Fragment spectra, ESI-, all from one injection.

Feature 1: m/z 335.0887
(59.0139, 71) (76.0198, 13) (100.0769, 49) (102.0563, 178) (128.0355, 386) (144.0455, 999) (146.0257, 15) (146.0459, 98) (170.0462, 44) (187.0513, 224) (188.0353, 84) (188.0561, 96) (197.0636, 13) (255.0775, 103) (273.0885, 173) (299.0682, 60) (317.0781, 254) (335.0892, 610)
C15H15N2O7-; most likely C15H16N2O7 as [M-H]-. No structure assigned. Class: Carboxylic acids and derivatives. Confidence 0.99. Collision energy 27.5.
Ranked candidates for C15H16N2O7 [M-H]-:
O=C(O)CCC(NC(=O)CC1(O)C(=O)Nc2ccccc21)C(=O)O (in silico) 10%
O=C(O)CCC(NC(=O)CC12OC1(O)Nc1ccccc12)C(=O)O (in silico) 3%
not listed 87%
Peak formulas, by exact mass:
335.0892 = precursor
317.0781 = C15H13N2O6- (loss of H2O)
299.0682 = C15H11N2O5- (loss of 2 H2O)
273.0885 = C14H13N2O4- (loss of CH2O3)
255.0775 = C14H11N2O3- (loss of CH4O4)
188.0353 = C10H6NO3-
187.0513 = C10H7N2O2-
170.0462 = C7H8NO4-
146.0459 = C5H8NO4-
144.0455 = C9H6NO-
128.0355 = C5H6NO3-
102.0563 = C4H8NO2-
100.0769 = C5H10NO-
59.0139 = C2H3O2-

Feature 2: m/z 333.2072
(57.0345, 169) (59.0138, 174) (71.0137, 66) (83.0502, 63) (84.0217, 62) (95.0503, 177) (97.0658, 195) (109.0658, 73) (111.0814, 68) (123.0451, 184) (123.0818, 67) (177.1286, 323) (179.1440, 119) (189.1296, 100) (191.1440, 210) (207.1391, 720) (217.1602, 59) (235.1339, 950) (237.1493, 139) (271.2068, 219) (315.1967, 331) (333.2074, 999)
The ion is C20H29O4-. Confidence 1.00. Collision energy 27.5.
Peak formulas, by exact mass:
333.2074 = precursor
315.1967 = C20H27O3- (loss of H2O)
271.2068 = C19H27O- (loss of CH2O3)
237.1493 = C14H21O3- (loss of C6H8O)
235.1339 = C14H19O3- (loss of C6H10O)
217.1602 = C15H21O-
207.1391 = C13H19O2-
191.1440 = C13H19O-
189.1296 = C13H17O-
179.1440 = C12H19O-
177.1286 = C12H17O-
123.0818 = C8H11O-
123.0451 = C7H7O2-
111.0814 = C7H11O-
109.0658 = C7H9O-
97.0658 = C6H9O-
95.0503 = C6H7O-
83.0502 = C5H7O-
71.0137 = C3H3O2-
59.0138 = C2H3O2-
57.0345 = C3H5O-

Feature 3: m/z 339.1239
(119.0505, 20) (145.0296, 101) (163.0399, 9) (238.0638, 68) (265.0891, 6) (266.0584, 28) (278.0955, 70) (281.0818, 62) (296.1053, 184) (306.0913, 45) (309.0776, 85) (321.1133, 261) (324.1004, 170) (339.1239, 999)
The ion is C20H19O5-. Confidence 1.00. Collision energy 27.5.
Peak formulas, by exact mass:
339.1239 = precursor
324.1004 = C19H16O5-•
321.1133 = C20H17O4- (loss of H2O)
309.0776 = C18H13O5- (loss of C2H6)
296.1053 = C18H16O4-•
281.0818 = C17H13O4- (loss of C3H6O)
278.0955 = C18H14O3-•
266.0584 = C16H10O4-•
238.0638 = C15H10O3-•
145.0296 = C9H5O2-
119.0505 = C8H7O-

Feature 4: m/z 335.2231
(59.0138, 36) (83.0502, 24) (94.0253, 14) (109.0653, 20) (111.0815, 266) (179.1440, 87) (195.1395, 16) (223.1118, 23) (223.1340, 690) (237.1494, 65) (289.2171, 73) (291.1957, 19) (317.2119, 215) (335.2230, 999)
The ion is C20H31O4-. Confidence 1.00. Collision energy 27.5.
Peak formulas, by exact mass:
335.2230 = precursor
317.2119 = C20H29O3- (loss of H2O)
289.2171 = C19H29O2- (loss of CH2O2)
237.1494 = C14H21O3- (loss of C6H10O)
223.1340 = C13H19O3-
179.1440 = C12H19O-
111.0815 = C7H11O-
59.0138 = C2H3O2-

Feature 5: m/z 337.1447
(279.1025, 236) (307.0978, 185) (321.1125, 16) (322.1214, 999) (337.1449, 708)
The ion is C21H21O4-. Confidence 1.00. Collision energy 27.5.
Peak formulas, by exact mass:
337.1449 = precursor
322.1214 = C20H18O4-•
307.0978 = C19H15O4- (loss of C2H6)
279.1025 = C18H15O3- (loss of C3H6O)

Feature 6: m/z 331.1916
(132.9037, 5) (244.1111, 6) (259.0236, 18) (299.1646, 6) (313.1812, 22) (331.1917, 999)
The ion is C20H27O4-. Confidence 1.00. Collision energy 27.5.
Peak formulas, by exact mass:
331.1917 = precursor
313.1812 = C20H25O3- (loss of H2O)
299.1646 = C19H23O3- (loss of CH4O)
244.1111 = C15H16O3-•

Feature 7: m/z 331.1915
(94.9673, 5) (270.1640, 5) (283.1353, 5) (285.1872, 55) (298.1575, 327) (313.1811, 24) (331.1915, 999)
The ion is C20H27O4-. Class: Prenol lipids. Confidence 1.00. Collision energy 27.5.
Peak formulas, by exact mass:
331.1915 = precursor
313.1811 = C20H25O3- (loss of H2O)
298.1575 = C19H22O3-•
285.1872 = C19H25O2- (loss of CH2O2)

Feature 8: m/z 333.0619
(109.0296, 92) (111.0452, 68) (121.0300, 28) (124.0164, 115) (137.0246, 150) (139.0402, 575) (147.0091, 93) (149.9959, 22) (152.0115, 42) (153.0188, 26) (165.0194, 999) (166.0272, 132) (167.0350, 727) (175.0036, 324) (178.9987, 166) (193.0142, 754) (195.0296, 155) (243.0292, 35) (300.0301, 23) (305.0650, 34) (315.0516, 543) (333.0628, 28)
The ion is C16H13O8-. Confidence 1.00. Collision energy 27.5.
Peak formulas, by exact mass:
333.0628 = precursor
315.0516 = C16H11O7- (loss of H2O)
195.0296 = C9H7O5-
193.0142 = C9H5O5-
167.0350 = C8H7O4-
166.0272 = C8H6O4-•
165.0194 = C8H5O4-
139.0402 = C7H7O3-
137.0246 = C7H5O3-
124.0164 = C6H4O3-•
111.0452 = C6H7O2-
109.0296 = C6H5O2-

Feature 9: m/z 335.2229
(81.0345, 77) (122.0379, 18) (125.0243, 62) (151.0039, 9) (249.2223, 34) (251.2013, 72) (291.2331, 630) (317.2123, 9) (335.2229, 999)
The ion is C20H31O4-. Confidence 1.00. Collision energy 27.5.
Peak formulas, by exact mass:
335.2229 = precursor
291.2331 = C19H31O2- (loss of CO2)
251.2013 = C16H27O2- (loss of C4H4O2)
249.2223 = C17H29O- (loss of C3H2O3)
125.0243 = C6H5O3-
81.0345 = C5H5O-

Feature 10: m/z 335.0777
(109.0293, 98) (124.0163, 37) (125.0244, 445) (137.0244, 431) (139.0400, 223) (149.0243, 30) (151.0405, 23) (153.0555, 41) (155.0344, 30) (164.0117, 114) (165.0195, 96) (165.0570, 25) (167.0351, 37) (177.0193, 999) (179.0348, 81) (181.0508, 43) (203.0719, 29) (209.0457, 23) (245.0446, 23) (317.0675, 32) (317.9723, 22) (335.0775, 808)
C16H15O8-; most likely C16H16O8 as [M-H]-. No structure assigned. Confidence 0.94. Collision energy 27.5.
Peak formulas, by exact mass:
335.0775 = precursor
181.0508 = C9H9O4-
179.0348 = C9H7O4-
177.0193 = C9H5O4-
165.0195 = C8H5O4-
153.0555 = C8H9O3-
139.0400 = C7H7O3-
137.0244 = C7H5O3-
125.0244 = C6H5O3-
109.0293 = C6H5O2-

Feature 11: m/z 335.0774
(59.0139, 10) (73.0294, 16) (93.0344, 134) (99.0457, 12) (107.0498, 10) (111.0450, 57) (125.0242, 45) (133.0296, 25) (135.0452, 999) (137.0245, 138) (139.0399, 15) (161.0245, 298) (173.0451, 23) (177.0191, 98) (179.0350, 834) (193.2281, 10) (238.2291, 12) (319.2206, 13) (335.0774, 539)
C16H15O8-; most likely C16H16O8 as [M-H]-. No structure assigned. Class: Cinnamic acids and derivatives. Confidence 0.99. Collision energy 27.5.
Ranked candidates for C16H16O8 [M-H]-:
Dattelic acid, O=C(C=Cc1ccc(O)c(O)c1)OC1CC(C(=O)O)=CC(O)C1O 30%
O=C(C=Cc1ccc(O)c(O)c1)OC12CC(O)C(O)C(C1)OC2=O 10%
3-Caffeoylquinic acid lactone, O=C(C=Cc1ccc(O)c(O)c1)OC1CC2(O)CC(OC2=O)C1O 5%
4-o-caffeoylshikimic acid, O=C(C=Cc1ccc(O)c(O)c1)OC1C(O)C=C(C(=O)O)CC1O 5%
O=C(C=Cc1ccc(O)c(O)c1)OC1CC2(O)CC(O)C1OC2=O 4%
not listed 46%
Peak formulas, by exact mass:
335.0774 = precursor
179.0350 = C9H7O4-
177.0191 = C9H5O4-
161.0245 = C9H5O3-
137.0245 = C7H5O3-
135.0452 = C8H7O2-
125.0242 = C6H5O3-
111.0450 = C6H7O2-
93.0344 = C6H5O-

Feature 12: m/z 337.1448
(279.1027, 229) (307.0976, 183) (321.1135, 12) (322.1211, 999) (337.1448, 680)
The ion is C21H21O4-. Confidence 1.00. Collision energy 27.5.
Peak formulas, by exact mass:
337.1448 = precursor
322.1211 = C20H18O4-•
307.0976 = C19H15O4- (loss of C2H6)
279.1027 = C18H15O3- (loss of C3H6O)

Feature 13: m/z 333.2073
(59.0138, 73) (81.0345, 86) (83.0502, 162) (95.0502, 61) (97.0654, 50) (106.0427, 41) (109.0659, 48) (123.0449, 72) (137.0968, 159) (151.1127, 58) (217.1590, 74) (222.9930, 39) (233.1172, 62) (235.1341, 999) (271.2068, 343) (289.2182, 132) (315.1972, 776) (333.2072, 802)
The ion is C20H29O4-. Confidence 1.00. Collision energy 27.5.
Peak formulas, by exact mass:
333.2072 = precursor
315.1972 = C20H27O3- (loss of H2O)
289.2182 = C19H29O2- (loss of CO2)
271.2068 = C19H27O- (loss of CH2O3)
235.1341 = C14H19O3- (loss of C6H10O)
217.1590 = C15H21O-
151.1127 = C10H15O-
137.0968 = C9H13O-
123.0449 = C7H7O2-
109.0659 = C7H9O-
97.0654 = C6H9O-
95.0502 = C6H7O-
83.0502 = C5H7O-
81.0345 = C5H5O-
59.0138 = C2H3O2-

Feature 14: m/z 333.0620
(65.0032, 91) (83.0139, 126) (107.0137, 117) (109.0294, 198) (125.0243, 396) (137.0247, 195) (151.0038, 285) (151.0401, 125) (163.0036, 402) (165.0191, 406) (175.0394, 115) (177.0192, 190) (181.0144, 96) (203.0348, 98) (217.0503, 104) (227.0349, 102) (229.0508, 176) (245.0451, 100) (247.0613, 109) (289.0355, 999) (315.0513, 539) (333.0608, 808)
The ion is C16H13O8-. Confidence 1.00. Collision energy 27.5.
Peak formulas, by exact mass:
333.0608 = precursor
315.0513 = C16H11O7- (loss of H2O)
289.0355 = C14H9O7- (loss of C2H4O)
247.0613 = C13H11O5- (loss of C3H2O3)
245.0451 = C13H9O5- (loss of C3H4O3)
229.0508 = C13H9O4-
227.0349 = C13H7O4-
217.0503 = C12H9O4-
203.0348 = C11H7O4-
181.0144 = C8H5O5-
177.0192 = C9H5O4-
175.0394 = C10H7O3-
165.0191 = C8H5O4-
151.0401 = C8H7O3-
137.0247 = C7H5O3-
125.0243 = C6H5O3-
109.0294 = C6H5O2-
83.0139 = C4H3O2-
65.0032 = C4HO-

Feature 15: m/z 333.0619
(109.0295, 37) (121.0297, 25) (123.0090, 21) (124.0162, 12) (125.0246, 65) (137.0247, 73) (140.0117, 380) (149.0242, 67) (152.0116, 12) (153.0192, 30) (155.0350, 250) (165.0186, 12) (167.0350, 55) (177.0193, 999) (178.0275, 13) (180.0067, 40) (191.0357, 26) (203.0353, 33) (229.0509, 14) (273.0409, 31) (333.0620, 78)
The ion is C16H13O8-. Confidence 1.00. Collision energy 27.5.
Peak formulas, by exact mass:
333.0620 = precursor
177.0193 = C9H5O4-
167.0350 = C8H7O4-
155.0350 = C7H7O4-
149.0242 = C8H5O3-
140.0117 = C6H4O4-•
137.0247 = C7H5O3-
125.0246 = C6H5O3-

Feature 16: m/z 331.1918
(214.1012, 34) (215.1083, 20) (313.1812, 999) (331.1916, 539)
The ion is C20H27O4-. Confidence 1.00. Collision energy 27.5.
Peak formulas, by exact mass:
331.1916 = precursor
313.1812 = C20H25O3- (loss of H2O)

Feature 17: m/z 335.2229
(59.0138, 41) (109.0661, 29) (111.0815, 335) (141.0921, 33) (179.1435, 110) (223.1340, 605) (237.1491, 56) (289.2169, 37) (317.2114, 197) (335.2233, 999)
The ion is C20H31O4-. Confidence 1.00. Collision energy 27.5.
Peak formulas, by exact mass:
335.2233 = precursor
289.2169 = C19H29O2- (loss of CH2O2)
237.1491 = C14H21O3- (loss of C6H10O)
223.1340 = C13H19O3-
179.1435 = C12H19O-
141.0921 = C8H13O2-
111.0815 = C7H11O-
109.0661 = C7H9O-
59.0138 = C2H3O2-

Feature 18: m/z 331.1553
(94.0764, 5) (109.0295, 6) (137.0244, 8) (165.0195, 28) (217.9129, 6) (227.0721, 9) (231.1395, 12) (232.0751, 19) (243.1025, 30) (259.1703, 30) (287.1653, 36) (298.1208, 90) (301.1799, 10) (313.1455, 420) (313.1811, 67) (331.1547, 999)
C19H23O5-; most likely C19H24O5 as [M-H]-. No structure assigned. Confidence 0.96. Collision energy 27.5.
Peak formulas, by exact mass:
331.1547 = precursor
313.1455 = C19H21O4- (loss of H2O)
298.1208 = C18H18O4-•
287.1653 = C18H23O3- (loss of CO2)
259.1703 = C17H23O2- (loss of C2O3)
243.1025 = C15H15O3- (loss of C4H8O2)
165.0195 = C8H5O4-

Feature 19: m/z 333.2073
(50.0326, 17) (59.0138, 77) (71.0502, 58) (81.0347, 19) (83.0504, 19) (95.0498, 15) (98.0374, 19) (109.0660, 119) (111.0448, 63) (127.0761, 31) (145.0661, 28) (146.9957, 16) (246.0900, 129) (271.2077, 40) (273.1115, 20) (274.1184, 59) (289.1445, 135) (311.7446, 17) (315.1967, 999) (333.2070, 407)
The ion is C20H29O4-. Confidence 1.00. Collision energy 27.5.
Peak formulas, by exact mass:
333.2070 = precursor
315.1967 = C20H27O3- (loss of H2O)
289.1445 = C17H21O4- (loss of C3H8)
271.2077 = C19H27O- (loss of CH2O3)
111.0448 = C6H7O2-
109.0660 = C7H9O-
71.0502 = C4H7O-
59.0138 = C2H3O2-

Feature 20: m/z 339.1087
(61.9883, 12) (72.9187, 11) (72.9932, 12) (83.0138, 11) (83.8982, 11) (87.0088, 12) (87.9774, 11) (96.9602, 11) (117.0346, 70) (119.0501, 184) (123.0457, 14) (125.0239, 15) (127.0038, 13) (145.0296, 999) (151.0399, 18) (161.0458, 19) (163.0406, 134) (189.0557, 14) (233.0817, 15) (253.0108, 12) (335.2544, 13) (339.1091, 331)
C16H19O8-; most likely C16H20O8 as [M-H]-. No structure assigned. Confidence 0.98. Collision energy 27.5.
Ranked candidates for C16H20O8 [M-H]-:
COC1C(O)C(O)C(O)C(O)C1OC(=O)C=Cc1ccc(O)cc1 28%
COC1OC(COC(=O)C=Cc2ccc(O)cc2)C(O)C(O)C1O 14%
not listed 58%
Peak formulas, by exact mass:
339.1091 = precursor
163.0406 = C9H7O3-
145.0296 = C9H5O2-
119.0501 = C8H7O-
117.0346 = C8H5O-

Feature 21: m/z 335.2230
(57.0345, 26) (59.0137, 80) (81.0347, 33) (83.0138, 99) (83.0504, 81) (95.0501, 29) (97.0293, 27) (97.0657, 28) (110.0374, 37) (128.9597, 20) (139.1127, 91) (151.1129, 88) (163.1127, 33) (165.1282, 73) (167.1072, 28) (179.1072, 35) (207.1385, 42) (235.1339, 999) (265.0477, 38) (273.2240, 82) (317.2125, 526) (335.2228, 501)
The ion is C20H31O4-. Class: Fatty Acyls. Confidence 1.00. Collision energy 27.5.
Peak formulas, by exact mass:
335.2228 = precursor
317.2125 = C20H29O3- (loss of H2O)
235.1339 = C14H19O3-
207.1385 = C13H19O2-
165.1282 = C11H17O-
151.1129 = C10H15O-
139.1127 = C9H15O-
83.0504 = C5H7O-
83.0138 = C4H3O2-
59.0137 = C2H3O2-

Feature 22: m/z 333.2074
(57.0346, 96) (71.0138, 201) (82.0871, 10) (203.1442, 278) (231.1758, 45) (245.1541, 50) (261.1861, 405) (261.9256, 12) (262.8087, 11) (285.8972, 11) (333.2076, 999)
The ion is C20H29O4-. Confidence 1.00. Collision energy 27.5.
Peak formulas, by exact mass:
333.2076 = precursor
261.1861 = C17H25O2- (loss of C3H4O2)
245.1541 = C16H21O2- (loss of C4H8O2)
231.1758 = C16H23O-
203.1442 = C14H19O-
71.0138 = C3H3O2-
57.0346 = C3H5O-

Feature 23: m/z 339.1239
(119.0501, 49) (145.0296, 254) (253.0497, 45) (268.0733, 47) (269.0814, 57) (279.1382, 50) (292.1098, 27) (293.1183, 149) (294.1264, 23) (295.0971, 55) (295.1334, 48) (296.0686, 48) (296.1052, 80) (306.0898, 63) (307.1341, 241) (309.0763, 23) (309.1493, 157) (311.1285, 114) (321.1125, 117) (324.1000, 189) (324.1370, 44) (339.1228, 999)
The ion is C20H19O5-. Confidence 1.00. Collision energy 27.5.
Peak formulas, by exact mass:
339.1228 = precursor
324.1000 = C19H16O5-•
321.1125 = C20H17O4- (loss of H2O)
311.1285 = C19H19O4- (loss of CO)
309.0763 = C18H13O5- (loss of C2H6)
306.0898 = C19H14O4-•
296.1052 = C18H16O4-•
296.0686 = C17H12O5-•
295.1334 = C19H19O3- (loss of CO2)
295.0971 = C18H15O4- (loss of C2H4O)
293.1183 = C19H17O3- (loss of CH2O2)
292.1098 = C19H16O3-•
269.0814 = C16H13O4- (loss of C4H6O)
145.0296 = C9H5O2-
119.0501 = C8H7O-

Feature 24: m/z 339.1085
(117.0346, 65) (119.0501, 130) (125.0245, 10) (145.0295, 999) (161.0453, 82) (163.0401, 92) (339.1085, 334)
C16H19O8-; most likely C16H20O8 as [M-H]-. No structure assigned. Class: Cinnamic acids and derivatives. Confidence 1.00. Collision energy 27.5.
Ranked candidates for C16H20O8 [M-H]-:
COC1C(O)C(O)C(O)C(O)C1OC(=O)C=Cc1ccc(O)cc1 28%
COC1OC(COC(=O)C=Cc2ccc(O)cc2)C(O)C(O)C1O 14%
not listed 58%
Peak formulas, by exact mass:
339.1085 = precursor
163.0401 = C9H7O3-
161.0453 = C6H9O5-
145.0295 = C9H5O2-
119.0501 = C8H7O-
117.0346 = C8H5O-

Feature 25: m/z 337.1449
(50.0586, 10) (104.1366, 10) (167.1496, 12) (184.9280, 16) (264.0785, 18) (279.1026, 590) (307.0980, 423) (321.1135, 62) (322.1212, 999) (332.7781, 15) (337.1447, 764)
The ion is C21H21O4-. Confidence 1.00. Collision energy 27.5.
Peak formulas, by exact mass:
337.1447 = precursor
322.1212 = C20H18O4-•
321.1135 = C20H17O4- (loss of CH4)
307.0980 = C19H15O4- (loss of C2H6)
279.1026 = C18H15O3- (loss of C3H6O)

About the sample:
Study organism: Taxus wallichiana var. chinensis
Acquired on: Q Exactive
Data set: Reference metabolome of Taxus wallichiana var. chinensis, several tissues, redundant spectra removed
